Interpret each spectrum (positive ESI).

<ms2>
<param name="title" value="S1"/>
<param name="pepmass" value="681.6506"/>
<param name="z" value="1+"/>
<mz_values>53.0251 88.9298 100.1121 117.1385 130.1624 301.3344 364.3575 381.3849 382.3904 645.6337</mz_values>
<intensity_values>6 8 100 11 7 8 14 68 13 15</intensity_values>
<ion>"" "" "C6H14N+" "C6H17N2+" "" "" "C24H46NO+" "C24H49N2O+" "" ""</ion>
</ms2>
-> Likely formula C42H84N2O4 ([M+H]+, ion C42H85N2O4+). Likely class: Fatty Acyls. Retention time: 11.1 min.
Possible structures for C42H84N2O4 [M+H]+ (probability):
  0.30 CCCCCCC(O)CCCCCCCCCCC(=O)NCCCCCCNC(=O)CCCCCCCCCCC(O)CCCCCC
  0.70 not listed

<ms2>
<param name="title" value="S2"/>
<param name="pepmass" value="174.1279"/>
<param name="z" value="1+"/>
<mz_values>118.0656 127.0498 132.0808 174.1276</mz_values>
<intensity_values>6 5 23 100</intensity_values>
<ion>"C8H8N+" "" "C9H10N+" "precursor"</ion>
</ms2>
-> Likely formula C12H15N ([M+H]+, ion C12H16N+). Retention time: 13.2 min.

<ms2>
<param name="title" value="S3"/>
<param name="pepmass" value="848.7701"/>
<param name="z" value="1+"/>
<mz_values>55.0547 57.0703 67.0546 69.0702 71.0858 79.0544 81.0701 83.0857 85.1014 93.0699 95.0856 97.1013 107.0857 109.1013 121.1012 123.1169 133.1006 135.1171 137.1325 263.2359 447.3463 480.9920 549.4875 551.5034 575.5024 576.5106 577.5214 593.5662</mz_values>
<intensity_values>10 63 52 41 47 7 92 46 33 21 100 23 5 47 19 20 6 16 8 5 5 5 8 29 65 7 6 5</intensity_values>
<ion>"C4H7+" "C4H9+" "C5H7+" "C5H9+" "C5H11+" "C6H7+" "C6H9+" "C6H11+" "C6H13+" "C7H9+" "C7H11+" "C7H13+" "C8H11+" "C8H13+" "C9H13+" "C9H15+" "C10H13+" "C10H15+" "C10H17+" "C18H31O+" "C28H47O4+" "" "C35H65O4+" "C35H67O4+" "C37H67O4+" "" "C37H69O4+" ""</ion>
</ms2>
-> Lipid: TG 50:2 (C53H98O6, [M+NH4]+). Retention time: 11.2 min.

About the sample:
Mass spectrometer: Q Exactive
Study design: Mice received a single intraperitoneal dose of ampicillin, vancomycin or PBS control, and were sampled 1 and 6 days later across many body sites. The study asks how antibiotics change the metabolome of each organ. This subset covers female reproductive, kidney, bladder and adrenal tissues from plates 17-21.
Run type: blank
Method: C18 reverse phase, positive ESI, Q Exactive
Title: ABX 3D Mouse Plates 17-21
